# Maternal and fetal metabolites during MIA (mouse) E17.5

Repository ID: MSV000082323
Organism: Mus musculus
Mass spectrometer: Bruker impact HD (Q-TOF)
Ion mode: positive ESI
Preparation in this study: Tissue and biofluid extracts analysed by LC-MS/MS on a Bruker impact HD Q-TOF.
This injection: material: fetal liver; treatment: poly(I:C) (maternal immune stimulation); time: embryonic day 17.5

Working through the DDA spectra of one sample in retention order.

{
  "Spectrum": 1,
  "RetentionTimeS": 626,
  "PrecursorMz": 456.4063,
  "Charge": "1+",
  "data": [[85.0285, 193, "C4H5O2+"], [95.0799, 32], [124.9993, 33], [134.0635, 34], [184.0741, 69], [189.0845, 49], [225.0200, 35], [234.0242, 41], [308.1317, 30], [325.2034, 29], [344.8755, 27], [365.1014, 34], [396.8914, 31], [397.3284, 98, "C24H45O4+ (C3H9N lost)"], [398.3294, 32], [398.7779, 37], [408.2509, 28], [412.7491, 28], [413.3162, 29], [435.2839, 31], [436.4240, 28], [456.4048, 999, "C27H54NO4+ (precursor)"]]
}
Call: Lipid: CAR 20:0 (C27H53NO4, [M+H]+). The spectrum gives chain length, not branching or attachment site.

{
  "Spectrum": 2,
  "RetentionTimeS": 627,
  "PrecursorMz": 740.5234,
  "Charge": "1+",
  "data": [[119.0853, 68, "C9H11+"], [157.1013, 40, "C12H13+"], [184.0453, 32], [184.0740, 521, "C5H15NO4P+"], [186.0751, 44, "C8H12NO4+"], [282.2836, 33], [313.2760, 157], [343.2614, 36], [361.2761, 47], [415.0567, 33], [599.5053, 999, "C39H67O4+"], [600.5073, 460], [601.5032, 116], [603.5363, 97, "C39H71O4+"], [679.3971, 41], [703.5850, 40], [725.5645, 44], [736.5887, 75], [737.5781, 125], [738.4742, 69], [738.5615, 39], [740.5239, 682, "C41H75NO8P+ (precursor)"]]
}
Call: The ion is C41H75NO8P+. Likely class: Glycerophospholipids. Confidence 1.00.

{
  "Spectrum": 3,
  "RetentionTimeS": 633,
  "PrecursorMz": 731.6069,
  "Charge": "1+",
  "data": [[124.9991, 24], [184.0738, 999, "C5H15NO4P+"], [185.0777, 51], [186.0798, 14], [731.6041, 118, "C41H84N2O6P+ (precursor)"]]
}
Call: The ion is C41H84N2O6P+. Likely class: Sphingolipids. Confidence 1.00.

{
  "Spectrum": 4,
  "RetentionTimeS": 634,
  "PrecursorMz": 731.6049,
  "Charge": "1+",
  "data": [[86.0975, 20], [124.9996, 29], [184.0226, 12], [184.0736, 999, "C5H15NO4P+"], [185.0768, 79], [731.6056, 106, "C41H84N2O6P+ (precursor)"]]
}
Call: Lipid: SM 36:1;O2 (C41H83N2O6P, [M+H]+).

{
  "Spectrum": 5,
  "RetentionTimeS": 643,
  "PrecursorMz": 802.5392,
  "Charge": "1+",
  "data": [[86.0928, 18], [125.0000, 30], [146.9832, 111, "C4H4O4P+"], [184.0746, 999], [185.0745, 51], [284.0046, 14], [597.4879, 23], [619.4733, 57], [620.4323, 17], [620.4743, 55, "C35H68NNaO4P+"], [623.4943, 32], [743.4711, 62], [744.4684, 16], [747.5052, 18], [748.5005, 33], [749.5133, 17], [798.5409, 22], [799.5449, 18], [799.6102, 14], [800.5502, 17], [800.5851, 23], [802.5392, 246, "C44H78NNaO8P+ (precursor)"]]
}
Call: The ion is C44H78NNaO8P+. Likely class: Glycerophospholipids. Confidence 0.94.

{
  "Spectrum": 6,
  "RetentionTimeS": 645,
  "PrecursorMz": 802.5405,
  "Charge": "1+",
  "data": [[86.0972, 19], [125.0002, 35], [146.9816, 125, "C2H5NaO4P+"], [184.0742, 999], [185.0777, 32], [283.9894, 24], [339.2929, 17], [504.3461, 18], [597.4960, 18], [601.5214, 19], [619.4705, 109], [620.4838, 44], [623.5029, 28], [625.5236, 18], [739.4691, 21], [743.4638, 95, "C41H69NaO8P+ (C3H9N lost)"], [744.4838, 44], [786.4969, 20], [798.5352, 25], [799.5458, 32], [800.5375, 32], [802.5341, 259, "C44H78NNaO8P+ (precursor)"]]
}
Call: The ion is C44H78NNaO8P+. Likely class: Glycerophospholipids. Confidence 0.94.

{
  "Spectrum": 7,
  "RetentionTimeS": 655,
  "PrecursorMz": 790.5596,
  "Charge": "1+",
  "data": [[125.0003, 35], [184.0739, 999, "C5H15NO4P+"], [185.0777, 62], [772.5473, 24], [773.5511, 11], [786.6013, 106], [787.6050, 123], [788.5404, 21], [788.6149, 91], [790.5596, 304, "C42H81NO10P+ (precursor)"]]
}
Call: Ion C42H81NO10P+, likely [M+H]+ of C42H80NO10P; structure open. Likely class: Glycerophospholipids. Confidence 0.91.

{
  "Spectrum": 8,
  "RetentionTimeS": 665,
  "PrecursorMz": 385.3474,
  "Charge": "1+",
  "data": [[107.0867, 68, "C8H11+"], [109.1022, 178, "C8H13+"], [119.0862, 72, "C9H11+"], [133.1018, 153, "C10H13+"], [133.9663, 70], [159.1186, 266], [161.1327, 165, "C12H17+"], [163.1029, 70], [173.1318, 130, "C13H17+"], [175.1488, 164, "C13H19+"], [200.1561, 80], [205.1950, 70, "C15H25+"], [213.1661, 83], [215.1796, 140, "C16H23+"], [255.2063, 78], [281.7351, 67], [283.2429, 67, "C21H31+"], [356.1948, 67], [367.3382, 999, "C27H43+ (H2O lost)"], [368.3368, 126], [383.2733, 126], [385.3489, 670, "C27H45O+ (precursor)"]]
}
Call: The ion is C27H45O+. Likely class: Steroids and steroid derivatives. Confidence 1.00.

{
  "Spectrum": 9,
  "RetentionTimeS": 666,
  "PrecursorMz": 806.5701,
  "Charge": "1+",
  "data": [[86.0962, 25], [124.9985, 21], [146.9822, 44], [184.0740, 999, "C5H15NO4P+"], [185.0765, 39], [186.0801, 14], [623.5058, 39], [624.5020, 12], [625.5179, 18], [627.5265, 13], [747.4872, 18], [748.4977, 17], [749.5073, 19], [802.5499, 11], [803.5507, 17], [804.5267, 26], [806.5681, 239, "C46H81NO8P+ (precursor)"]]
}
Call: Ion C46H81NO8P+, likely [M+H]+ of C46H80NO8P; structure open. Likely class: Glycerophospholipids. Confidence 0.94.

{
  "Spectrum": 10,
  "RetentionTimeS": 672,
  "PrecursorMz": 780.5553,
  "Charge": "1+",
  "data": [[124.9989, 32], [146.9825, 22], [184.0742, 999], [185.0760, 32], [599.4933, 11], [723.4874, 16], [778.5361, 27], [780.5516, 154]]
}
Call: Ion C44H79NO8P+, likely [M+H]+ of C44H78NO8P; structure open. Likely class: Glycerophospholipids. Confidence 0.99.

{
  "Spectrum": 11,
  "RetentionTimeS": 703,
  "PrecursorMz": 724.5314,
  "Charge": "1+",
  "data": [[83.0843, 51, "C6H11+"], [93.0693, 48, "C7H9+"], [124.9994, 82, "C2H6O4P+"], [129.0516, 40], [133.1024, 46, "C10H13+"], [147.1228, 37], [184.0733, 999, "C5H15NO4P+"], [185.0755, 194], [203.1832, 85], [266.2903, 42], [279.2691, 94, "C19H35O+"], [360.2539, 39], [361.2744, 340, "C23H37O3+"], [362.2781, 61], [364.2646, 127, "C25H34NO+"], [484.2893, 70], [583.5075, 133, "C39H67O3+"], [720.5823, 98], [721.5891, 185], [722.5042, 52], [722.5688, 90], [724.5292, 188, "C41H75NO7P+ (precursor)"]]
}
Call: The ion is C41H75NO7P+. Likely class: Glycerophospholipids. Confidence 0.99.

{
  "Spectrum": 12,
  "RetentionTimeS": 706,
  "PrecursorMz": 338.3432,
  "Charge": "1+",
  "data": [[83.0830, 20], [85.0635, 13, "C5H9O+"], [95.0858, 15, "C7H11+"], [111.1174, 16, "C8H15+"], [114.0903, 32, "C6H12NO+"], [121.1030, 13], [123.1167, 17, "C9H15+"], [125.0976, 18], [125.1318, 17, "C9H17+"], [128.1068, 23, "C7H14NO+"], [135.1151, 24], [149.1317, 21, "C11H17+"], [198.1835, 24], [205.1954, 13], [212.2036, 14], [219.2164, 14], [268.2675, 14], [303.3070, 44, "C22H39+ (H2O + NH3 lost)"], [304.3100, 20], [321.3137, 106, "C22H41O+ (NH3 lost)"], [322.3191, 32], [338.3424, 999, "C22H44NO+ (precursor)"]]
}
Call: Lipid FA 22:1 amide (C22H43NO, [M+H]+); chains and positions are not fixed. Confidence 0.91.

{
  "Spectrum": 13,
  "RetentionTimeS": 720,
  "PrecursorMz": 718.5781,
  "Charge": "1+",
  "data": [[104.1077, 13], [125.0008, 26], [184.0738, 999, "C5H15NO4P+"], [185.0800, 35], [318.7874, 11], [575.5049, 12], [664.4616, 14], [715.5379, 13], [715.6097, 13], [716.5032, 21], [716.5414, 23], [718.5742, 190, "C40H81NO7P+ (precursor)"]]
}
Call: Lipid: PC O-32:1 (C40H80NO7P, [M+H]+). Sum composition; the individual chains are not resolved.

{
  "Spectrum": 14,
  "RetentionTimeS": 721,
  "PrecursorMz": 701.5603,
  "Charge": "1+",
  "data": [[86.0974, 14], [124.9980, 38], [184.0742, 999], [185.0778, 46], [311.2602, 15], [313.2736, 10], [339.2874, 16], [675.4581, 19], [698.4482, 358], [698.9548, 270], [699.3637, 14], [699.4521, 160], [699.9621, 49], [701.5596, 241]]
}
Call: Lipid: SM 34:2;O2 (C39H77N2O6P, [M+H]+). Sum composition; the individual chains are not resolved.

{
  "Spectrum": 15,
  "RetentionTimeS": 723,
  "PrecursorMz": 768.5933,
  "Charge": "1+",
  "data": [[117.0902, 12], [124.9994, 42, "C2H6O4P+"], [175.1336, 26], [184.0740, 999, "C5H15NO4P+"], [185.0763, 45], [186.0799, 21], [239.2433, 13], [341.3062, 12], [563.5336, 11], [625.5214, 19], [627.5422, 17], [629.5489, 20], [709.5242, 16], [710.5079, 10], [765.5101, 21], [766.5470, 24], [768.5884, 179, "C44H83NO7P+ (precursor)"]]
}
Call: [M+H]+ of PC O-36:4, C44H82NO7P (rule-based lipid annotation).

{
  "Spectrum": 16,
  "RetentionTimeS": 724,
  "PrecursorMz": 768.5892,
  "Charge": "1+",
  "data": [[86.0989, 11], [101.0744, 10], [117.0905, 13], [124.9994, 39], [175.1369, 21], [184.0739, 999, "C5H15NO4P+"], [185.0777, 50], [186.0793, 13], [627.5319, 18], [629.5435, 24], [709.5146, 14], [765.5276, 12], [766.5477, 22], [768.5890, 139, "C44H83NO7P+ (precursor)"]]
}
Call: ether phosphatidylcholine; PC O-36:4; C44H82NO7P; [M+H]+. Only the total of carbons and double bonds is known.

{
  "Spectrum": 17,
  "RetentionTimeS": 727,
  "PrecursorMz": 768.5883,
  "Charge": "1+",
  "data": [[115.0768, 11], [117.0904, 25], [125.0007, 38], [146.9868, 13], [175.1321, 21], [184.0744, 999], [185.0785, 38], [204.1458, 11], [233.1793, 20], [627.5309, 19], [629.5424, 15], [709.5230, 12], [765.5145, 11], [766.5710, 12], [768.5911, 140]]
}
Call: ether phosphatidylcholine; PC O-36:4; C44H82NO7P; [M+H]+. Sum composition; the individual chains are not resolved.

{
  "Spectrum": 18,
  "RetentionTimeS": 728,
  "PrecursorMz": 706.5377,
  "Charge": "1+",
  "data": [[86.0974, 15], [124.9999, 39], [184.0740, 999, "C5H15NO4P+"], [185.0750, 39], [186.0795, 18], [703.5665, 30], [704.5840, 10], [706.5389, 265, "C38H77NO8P+ (precursor)"]]
}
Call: [M+H]+ of PC 30:0, C38H76NO8P (rule-based lipid annotation).

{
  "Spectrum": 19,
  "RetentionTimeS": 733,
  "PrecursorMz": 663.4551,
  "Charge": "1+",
  "data": [[251.0471, 59], [307.1098, 59], [327.0793, 145], [328.0828, 98], [359.0279, 34], [363.1771, 40], [383.1404, 280, "C22H24O4P+"], [384.1450, 61], [439.2049, 457, "C26H32O4P+"], [440.2075, 176], [441.2110, 66], [495.2663, 838, "C30H40O4P+"], [496.2694, 347], [497.2752, 55], [551.3307, 701, "C34H48O4P+"], [552.3345, 193], [607.3904, 411, "C38H56O4P+ (C4H8 lost)"], [608.3937, 143], [609.3983, 52], [660.4594, 35], [661.4648, 56], [663.4531, 999, "C42H64O4P+ (precursor)"]]
}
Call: C42H63O4P, seen as [M+H]+. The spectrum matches Tris(2,4-di-tert-butylphenyl)phosphate, CC(C)(C)c1ccc(OP(=O)(Oc2ccc(C(C)(C)C)cc2C(C)(C)C)Oc2ccc(C(C)(C)C)cc2C(C)(C)C)c(C(C)(C)C)c1 (MSI level 2). (Organic phosphoric acids and derivatives)

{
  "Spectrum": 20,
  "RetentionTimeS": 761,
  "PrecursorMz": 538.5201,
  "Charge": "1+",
  "data": [[252.2693, 95, "C17H34N+"], [253.2743, 13], [256.2640, 14], [264.2693, 999, "C18H34N+"], [265.2733, 181], [266.2789, 18], [281.2953, 14], [282.2791, 203, "C18H36NO+"], [283.2854, 30], [490.4951, 21], [491.4987, 11], [502.4993, 91, "C34H64NO+ (2 H2O lost)"], [503.4989, 33], [520.4066, 14], [520.5097, 941, "C34H66NO2+ (H2O lost)"], [521.5134, 293], [522.5212, 40]]
}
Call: [M+H]+ of Cer 18:1;O2/16:0, C34H67NO3 (rule-based lipid annotation).
